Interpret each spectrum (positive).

spec = Spectrum(title="F1", precursor=236.0742, z="1+", collisionEnergy=30, data={63.925: 6, 95.049: (9, "C6H7O+ (C6H7NOS lost)"), 141.001: (29, "C6H5O2S+ (C6H9N lost)"), 193.853: 7, 218.785: 15, 219.048: (100, "C12H11O2S+ (NH3 lost)")})
ID: [M+NH4]+ of C12H10O2S: Diphenylsulfone, O=S(=O)(c1ccccc1)c1ccccc1. Class: Benzene and substituted derivatives. RT 1.5 min.
Possible structures for C12H10O2S [M+NH4]+ (probability): Diphenylsulfone, O=S(=O)(c1ccccc1)c1ccccc1 0.94 | not listed 0.06

spec = Spectrum(title="F2", precursor=178.0357, z="1+", collisionEnergy=30, data={55.055: (13, "C4H7+ (C2H5NOS2 lost)"), 71.990: (12, "C2H2NS+ (C4H10OS lost)"), 114.037: (100, "C5H8NS+ (CH4OS lost)"), 119.053: (12, "C5H11OS+ (CHNS lost)")})
ID: Level 2: sulforaphane | C6H11NOS2 | [M+H]+ | CS(=O)CCCCN=C=S. Belongs to Organosulfur compounds > Sulfoxides. RT 1.5 min.

spec = Spectrum(title="F3", precursor=111.0918, z="1+", collisionEnergy=30, data={70.065: (9, "C4H8N+ (C2H3N lost)"), 72.039: 1, 96.068: 2, 111.092: (100, "C6H11N2+ (precursor)")})
ID: Ion formula C6H11N2+; adduct and structure open. RT 1.5 min.

spec = Spectrum(title="F4", precursor=102.1279, z="1+", collisionEnergy=30, data={58.065: (7, "C3H8N+ (C3H8 lost)"), 60.045: 4, 72.081: (3, "C4H10N+ (C2H6 lost)"), 74.097: (17, "C4H12N+ (C2H4 lost)"), 102.128: (100, "C6H16N+ (precursor)")})
ID: Ion C6H16N+, likely [M+H]+ of C6H15N; structure open. Class: Organonitrogen compounds. RT 1.5 min.
Possible structures for C6H15N [M+H]+ (probability): Triethylamine, CCN(CC)CC 0.45 | not listed 0.55

spec = Spectrum(title="F5", precursor=142.0864, z="1+", collisionEnergy=30, data={70.065: (8, "C4H8N+ (C3H4O2 lost)"), 96.081: (9, "C6H10N+ (CH2O2 lost)"), 98.060: (65, "C5H8NO+ (C2H4O lost)"), 113.964: 8, 124.076: (48, "C7H10NO+ (H2O lost)"), 142.087: (100, "C7H12NO2+ (precursor)")})
ID: Ion formula C7H12NO2+; adduct and structure open. RT 1.5 min.

spec = Spectrum(title="F6", precursor=116.0530, z="1+", collisionEnergy=30, data={55.054: (1, "C4H7+ (CH3NS lost)"), 59.991: (7, "CH2NS+ (C4H8 lost)"), 65.039: (1, "C5H5+ (H5NS lost)"), 82.065: (9, "C5H8N+ (H2S lost)"), 83.073: 1, 99.026: (7, "C5H7S+ (NH3 lost)"), 116.053: (100, "C5H10NS+ (precursor)")})
ID: Ion formula C5H10NS+; adduct and structure open. RT 1.5 min.

spec = Spectrum(title="F7", precursor=180.0513, z="1+", collisionEnergy=30, data={116.053: (100, "C5H10NS+ (CH4OS lost)")})
ID: Ion C6H14NOS2+, likely [M+H]+ of C6H13NOS2; structure open. RT 1.5 min.

spec = Spectrum(title="F8", precursor=369.1183, z="1+", collisionEnergy=30, data={69.033: (4, "C4H5O+"), 119.049: (4, "C8H7O+"), 127.039: (8, "C6H7O3+"), 147.044: (8, "C9H7O2+"), 175.039: (37, "C10H7O3+ (C7H14O6 lost)"), 207.066: (100, "C11H11O4+ (C6H10O5 lost)")})
ID: Ion formula C17H21O9+; adduct and structure open. Class: Cinnamic acids and derivatives. RT 1.5 min.

spec = Spectrum(title="F9", precursor=236.0741, z="1+", collisionEnergy=30, data={129.958: 8, 141.001: (19, "C6H5O2S+ (C6H9N lost)"), 219.048: (100, "C12H11O2S+ (NH3 lost)")})
ID: Ion formula C12H14NO2S+; adduct and structure open. RT 1.5 min.

spec = Spectrum(title="F10", precursor=335.1606, z="1+", collisionEnergy=30, data={122.060: (10, "C7H8NO+"), 164.071: (84, "C9H10NO2+ (C8H13NO3 lost)"), 182.081: (100, "C9H12NO3+ (C8H11NO2 lost)")})
ID: Ion formula C17H23N2O5+; adduct and structure open. RT 1.6 min.
Possible structures for C17H22N2O5 [M+H]+ (probability): CC(=O)c1c(C)[nH]c(C(=O)N2CC3COCCC3(C(=O)O)C2)c1C 0.34 | not listed 0.66

spec = Spectrum(title="F11", precursor=178.0357, z="1+", collisionEnergy=30, data={55.055: (13, "C4H7+ (C2H5NOS2 lost)"), 71.990: (13, "C2H2NS+ (C4H10OS lost)"), 114.037: (100, "C5H8NS+ (CH4OS lost)"), 119.053: (13, "C5H11OS+ (CHNS lost)")})
ID: sulforaphane, C6H11NOS2, [M+H]+, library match (level 2). SMILES CS(=O)CCCCN=C=S. Compound class: Organosulfur compounds > Sulfoxides. RT 1.6 min.

spec = Spectrum(title="F12", precursor=170.1177, z="1+", collisionEnergy=30, data={55.055: (30, "C4H7+ (C5H9NO2 lost)"), 67.055: (23, "C5H7+ (C4H9NO2 lost)"), 79.054: (26, "C6H7+ (C3H9NO2 lost)"), 83.086: (69, "C6H11+ (C3H5NO2 lost)"), 93.070: (18, "C7H9+ (C2H7NO2 lost)"), 97.101: (89, "C7H13+ (C2H3NO2 lost)"), 107.086: (79, "C8H11+ (CH5NO2 lost)"), 110.024: 67, 124.112: (36, "C8H14N+ (CH2O2 lost)"), 125.096: (91, "C8H13O+ (CH3NO lost)"), 135.080: (43, "C9H11O+ (H2O + NH3 lost)"), 142.123: (37, "C8H16NO+ (CO lost)"), 153.091: (22, "C9H13O2+ (NH3 lost)"), 170.118: (100, "C9H16NO2+ (precursor)")})
ID: Ion formula C9H16NO2+; adduct and structure open. RT 1.6 min.

spec = Spectrum(title="F13", precursor=111.0918, z="1+", collisionEnergy=30, data={70.065: (9, "C4H8N+ (C2H3N lost)"), 81.047: 1, 84.081: (1, "C5H10N+ (HCN lost)"), 96.068: 4, 111.092: (100, "C6H11N2+ (precursor)")})
ID: Ion formula C6H11N2+; adduct and structure open. RT 1.6 min.

spec = Spectrum(title="F14", precursor=188.1283, z="1+", collisionEnergy=30, data={79.054: (11, "C6H7+ (C3H11NO3 lost)"), 83.086: (11, "C6H11+ (C3H7NO3 lost)"), 84.081: (35, "C5H10N+ (C4H8O3 lost)"), 97.101: (16, "C7H13+ (C2H5NO3 lost)"), 107.086: (20, "C8H11+ (CH7NO3 lost)"), 110.024: 34, 124.113: (14, "C8H14N+ (CH2O2 + H2O lost)"), 125.096: (27, "C8H13O+ (CH5NO2 lost)"), 135.081: (17, "C9H11O+ (2 H2O + NH3 lost)"), 142.123: (21, "C8H16NO+ (CH2O2 lost)"), 153.091: (16, "C9H13O2+ (H2O + NH3 lost)"), 160.026: 24, 161.030: 12, 170.118: (100, "C9H16NO2+ (H2O lost)")})
ID: Ion C9H18NO3+, likely [M+H]+ of C9H17NO3; structure open. Class: Fatty Acyls. RT 1.6 min.
Possible structures for C9H17NO3 [M+H]+ (probability): 9-amino-9-oxononanoic acid, NC(=O)CCCCCCCC(=O)O 0.33 | 8-amino-7-oxononanoic acid, CC(N)C(=O)CCCCCC(=O)O 0.07 | 8-amino-2-methyl-8-oxooctanoic acid, CC(CCCCCC(N)=O)C(=O)O 0.05 | not listed 0.55

spec = Spectrum(title="F15", precursor=220.1369, z="1+", collisionEnergy=30, data={69.070: (22, "C5H9+ (C5H13NO2S lost)"), 175.115: (8, "C9H19OS+ (CH3NO lost)"), 203.110: (100, "C10H19O2S+ (NH3 lost)"), 220.137: (12, "C10H22NO2S+ (precursor)")})
ID: Ion formula C10H22NO2S+; adduct and structure open. RT 1.6 min.

spec = Spectrum(title="F16", precursor=191.0818, z="1+", collisionEnergy=30, data={146.060: (100, "C9H8NO+ (CH3NO lost)"), 174.055: (16, "C10H8NO2+ (NH3 lost)"), 191.082: (13, "C10H11N2O2+ (precursor)")})
ID: Ion formula C10H11N2O2+; adduct and structure open. Class: Indoles and derivatives. RT 1.6 min.

spec = Spectrum(title="F17", precursor=369.1188, z="1+", collisionEnergy=30, data={69.034: (7, "C4H5O+"), 119.049: (4, "C8H7O+"), 127.039: (4, "C6H7O3+"), 147.044: (6, "C9H7O2+"), 175.039: (28, "C10H7O3+ (C7H14O6 lost)"), 207.066: (100, "C11H11O4+ (C6H10O5 lost)"), 213.208: 12, 351.107: (4, "C17H19O8+ (H2O lost)")})
ID: Ion formula C17H21O9+; adduct and structure open. Class: Cinnamic acids and derivatives. RT 1.6 min.

spec = Spectrum(title="F18", precursor=470.2027, z="1+", collisionEnergy=30, data={81.034: (82, "C5H5O+"), 123.044: (7, "C7H7O2+"), 167.071: (89, "C9H11O3+"), 178.031: 5, 183.065: (12, "C9H11O4+"), 207.101: (12, "C12H15O3+"), 217.086: (100, "C13H13O3+"), 219.265: 13, 235.097: (56, "C13H15O4+"), 304.032: 6, 371.150: (9, "C21H23O6+ (CH9NO4 lost)")})
ID: Ion C22H32NO10+, likely [M+NH4]+ of C22H28O10; structure open. RT 1.6 min.

spec = Spectrum(title="F19", precursor=335.1605, z="1+", collisionEnergy=30, data={89.060: 12, 122.060: (14, "C7H8NO+"), 136.076: (4, "C8H10NO+ (C9H13NO4 lost)"), 164.071: (97, "C9H10NO2+ (C8H13NO3 lost)"), 182.081: (100, "C9H12NO3+ (C8H11NO2 lost)")})
ID: Ion formula C17H23N2O5+; adduct and structure open. RT 1.6 min.
Possible structures for C17H22N2O5 [M+H]+ (probability): CC(=O)c1c(C)[nH]c(C(=O)N2CC3COCCC3(C(=O)O)C2)c1C 0.34 | not listed 0.66

spec = Spectrum(title="F20", precursor=186.2218, z="1+", collisionEnergy=30, data={57.070: (1, "C4H9+ (C8H19N lost)"), 74.097: (1, "C4H12N+ (C8H16 lost)"), 123.081: 1, 126.055: 1, 130.159: (6, "C8H20N+ (C4H8 lost)"), 151.076: 2, 168.102: 1, 186.222: (100, "C12H28N+ (precursor)")})
ID: Ion formula C12H28N+; adduct and structure open. Class: Organonitrogen compounds. RT 1.6 min.

spec = Spectrum(title="F21", precursor=170.1177, z="1+", collisionEnergy=30, data={55.055: (31, "C4H7+ (C5H9NO2 lost)"), 67.054: (23, "C5H7+ (C4H9NO2 lost)"), 79.054: (29, "C6H7+ (C3H9NO2 lost)"), 83.086: (64, "C6H11+ (C3H5NO2 lost)"), 93.070: (19, "C7H9+ (C2H7NO2 lost)"), 97.101: (97, "C7H13+ (C2H3NO2 lost)"), 100.112: (13, "C6H14N+ (C3H2O2 lost)"), 107.086: (86, "C8H11+ (CH5NO2 lost)"), 124.112: (42, "C8H14N+ (CH2O2 lost)"), 125.096: (100, "C8H13O+ (CH3NO lost)"), 135.080: (44, "C9H11O+ (H2O + NH3 lost)"), 142.123: (46, "C8H16NO+ (CO lost)"), 153.091: (23, "C9H13O2+ (NH3 lost)"), 170.117: (89, "C9H16NO2+ (precursor)")})
ID: Ion formula C9H16NO2+; adduct and structure open. RT 1.6 min.

spec = Spectrum(title="F22", precursor=178.0357, z="1+", collisionEnergy=30, data={55.055: (13, "C4H7+ (C2H5NOS2 lost)"), 71.990: (14, "C2H2NS+ (C4H10OS lost)"), 114.037: (100, "C5H8NS+ (CH4OS lost)"), 119.053: (13, "C5H11OS+ (CHNS lost)"), 178.035: (4, "C6H12NOS2+ (precursor)")})
ID: [M+H]+ of sulforaphane (C6H11NOS2); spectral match. CS(=O)CCCCN=C=S. Compound class: Sulfoxides. RT 1.6 min.

spec = Spectrum(title="F23", precursor=121.0398, z="1+", collisionEnergy=30, data={66.034: (3, "C4H4N+ (C2HNO lost)"), 93.045: (47, "C5H5N2+ (CO lost)"), 121.040: (100, "C6H5N2O+ (precursor)")})
ID: Ion formula C6H5N2O+; adduct and structure open. RT 1.7 min.
Possible structures for C6H4N2O [M+H]+ (probability): 2-formylpyrrole-1-carbonitrile, N#Cn1cccc1C=O 0.04 | pyrrolo[1,2-a]imidazol-5-one, O=C1C=Cc2nccn21 0.04 | 5-formyl-1H-pyrrole-2-carbonitrile, N#Cc1ccc(C=O)[nH]1 0.04 | not listed 0.88

spec = Spectrum(title="F24", precursor=191.0817, z="1+", collisionEnergy=30, data={146.060: (100, "C9H8NO+ (CH3NO lost)"), 174.055: (17, "C10H8NO2+ (NH3 lost)"), 191.082: (15, "C10H11N2O2+ (precursor)")})
ID: Ion formula C10H11N2O2+; adduct and structure open. Class: Indoles and derivatives. RT 1.7 min.

spec = Spectrum(title="F25", precursor=123.0554, z="1+", collisionEnergy=30, data={80.050: (12, "C5H6N+ (HNCO lost)"), 96.045: (3, "C5H6NO+ (HCN lost)"), 123.055: (100, "C6H7N2O+ (precursor)")})
ID: [M+H]+ of C6H6N2O: Nicotinamide, NC(=O)c1cccnc1. Class: Pyridines and derivatives. RT 1.7 min.
Possible structures for C6H6N2O [M+H]+ (probability): Nicotinamide, NC(=O)c1cccnc1 0.93 | Isonicotinamide, NC(=O)c1ccncc1 0.04 | not listed 0.03

spec = Spectrum(title="F26", precursor=116.0707, z="1+", collisionEnergy=30, data={55.018: (2, "C3H3O+ (C2H7NO lost)"), 55.055: (27, "C4H7+ (CH3NO2 lost)"), 59.991: 3, 70.065: (27, "C4H8N+ (CH2O2 lost)"), 71.049: (29, "C4H7O+ (CH3NO lost)"), 74.060: (9, "C3H8NO+ (C2H2O lost)"), 74.097: 5, 82.065: 4, 88.076: (14, "C4H10NO+ (CO lost)"), 98.060: (32, "C5H8NO+ (H2O lost)"), 116.071: (100, "C5H10NO2+ (precursor)")})
ID: Ion C5H10NO2+, likely [M+H]+ of C5H9NO2; structure open. RT 1.7 min.
Possible structures for C5H9NO2 [M+H]+ (probability): 3-hydroxypiperidin-2-one, O=C1NCCCC1O 0.10 | 1-hydroxy-3-methylpyrrolidin-2-one, CC1CCN(O)C1=O 0.03 | not listed 0.87

spec = Spectrum(title="F27", precursor=808.3034, z="1+", collisionEnergy=30, data={69.034: (5, "C4H5O+"), 137.060: (6, "C8H9O2+"), 145.029: (12, "C9H5O2+"), 147.044: (5, "C9H7O2+"), 175.039: (6, "C10H7O3+"), 177.055: (100, "C10H9O3+"), 179.071: (6, "C10H11O3+"), 201.055: (15, "C12H9O3+"), 325.107: (12, "C19H17O5+"), 339.108: (6, "C16H19O8+"), 355.118: (15, "C20H19O6+"), 487.161: (10, "C25H27O10+"), 517.170: (8, "C26H29O11+"), 535.181: (19, "C26H31O12+")})
ID: Ion C38H50NO18+, likely [M+NH4]+ of C38H46O18; structure open. RT 1.7 min.

spec = Spectrum(title="F28", precursor=535.1815, z="1+", collisionEnergy=30, data={145.029: (16, "C9H5O2+"), 177.055: (100, "C10H9O3+"), 201.055: (5, "C12H9O3+"), 339.107: (6, "C16H19O8+ (C10H12O4 lost)"), 355.117: (4, "C20H19O6+ (C6H12O6 lost)")})
ID: Ion formula C26H31O12+; adduct and structure open. RT 1.7 min.

spec = Spectrum(title="F29", precursor=102.1279, z="1+", collisionEnergy=30, data={58.065: (7, "C3H8N+ (C3H8 lost)"), 59.991: 2, 60.045: 3, 72.081: (3, "C4H10N+ (C2H6 lost)"), 74.097: (18, "C4H12N+ (C2H4 lost)"), 102.128: (100, "C6H16N+ (precursor)")})
ID: Ion C6H16N+, likely [M+H]+ of C6H15N; structure open. Class: Organonitrogen compounds. RT 1.7 min.
Possible structures for C6H15N [M+H]+ (probability): Triethylamine, CCN(CC)CC 0.45 | not listed 0.55

spec = Spectrum(title="F30", precursor=170.1178, z="1+", collisionEnergy=30, data={55.055: (31, "C4H7+ (C5H9NO2 lost)"), 67.054: (21, "C5H7+ (C4H9NO2 lost)"), 79.054: (26, "C6H7+ (C3H9NO2 lost)"), 83.086: (59, "C6H11+ (C3H5NO2 lost)"), 86.060: (12, "C4H8NO+ (C5H8O lost)"), 93.070: (16, "C7H9+ (C2H7NO2 lost)"), 97.101: (100, "C7H13+ (C2H3NO2 lost)"), 107.086: (81, "C8H11+ (CH5NO2 lost)"), 124.112: (41, "C8H14N+ (CH2O2 lost)"), 125.096: (97, "C8H13O+ (CH3NO lost)"), 135.081: (44, "C9H11O+ (H2O + NH3 lost)"), 142.123: (42, "C8H16NO+ (CO lost)"), 153.091: (23, "C9H13O2+ (NH3 lost)"), 170.118: (86, "C9H16NO2+ (precursor)")})
ID: Ion formula C9H16NO2+; adduct and structure open. RT 1.7 min.

spec = Spectrum(title="F31", precursor=178.0357, z="1+", collisionEnergy=30, data={55.055: (13, "C4H7+ (C2H5NOS2 lost)"), 71.990: (13, "C2H2NS+ (C4H10OS lost)"), 114.037: (100, "C5H8NS+ (CH4OS lost)"), 119.053: (15, "C5H11OS+ (CHNS lost)")})
ID: [M+H]+ of C6H11NOS2: sulforaphane, C[S+]([O-])CCCCN=C=S, or an isomer much like it. Class: Sulfoxides. RT 1.7 min.
Possible structures for C6H11NOS2 [M+H]+ (probability): sulforaphane, C[S+]([O-])CCCCN=C=S 0.46 | not listed 0.54

spec = Spectrum(title="F32", precursor=188.1283, z="1+", collisionEnergy=30, data={79.054: (4, "C6H7+ (C3H11NO3 lost)"), 83.086: (9, "C6H11+ (C3H7NO3 lost)"), 97.101: (20, "C7H13+ (C2H5NO3 lost)"), 107.086: (21, "C8H11+ (CH7NO3 lost)"), 110.024: 9, 124.112: (10, "C8H14N+ (CH2O2 + H2O lost)"), 125.096: (32, "C8H13O+ (CH5NO2 lost)"), 135.081: (18, "C9H11O+ (2 H2O + NH3 lost)"), 142.123: (19, "C8H16NO+ (CH2O2 lost)"), 152.107: (5, "C9H14NO+ (2 H2O lost)"), 153.091: (19, "C9H13O2+ (H2O + NH3 lost)"), 170.082: 33, 170.118: (100, "C9H16NO2+ (H2O lost)")})
ID: Ion C9H18NO3+, likely [M+H]+ of C9H17NO3; structure open. Class: Fatty Acyls. RT 1.7 min.
Possible structures for C9H17NO3 [M+H]+ (probability): 9-amino-9-oxononanoic acid, NC(=O)CCCCCCCC(=O)O 0.35 | 8-amino-7-oxononanoic acid, CC(N)C(=O)CCCCCC(=O)O 0.07 | 8-amino-2-methyl-8-oxooctanoic acid, CC(CCCCCC(N)=O)C(=O)O 0.05 | not listed 0.53

spec = Spectrum(title="F33", precursor=135.0476, z="1+", collisionEnergy=30, data={62.990: (21, "CH3OS+ (C4H8O lost)"), 67.054: (11, "C5H7+ (H4O2S lost)"), 73.065: (20, "C4H9O+ (CH2OS lost)"), 85.065: (23, "C5H9O+ (H2OS lost)"), 117.037: (81, "C5H9OS+ (H2O lost)"), 135.047: (100, "C5H11O2S+ (precursor)")})
ID: Ion C5H11O2S+, likely [M+H]+ of C5H10O2S; structure open. RT 1.7 min.

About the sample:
Sample origin: Arabidopsis thaliana
MS platform: Thermo Q Exactive HF hybrid Orbitrap
Material: plant tissue
Method: HILIC amide, positive mode
Title: Arabidopsis Nit1 knockout metabolomics
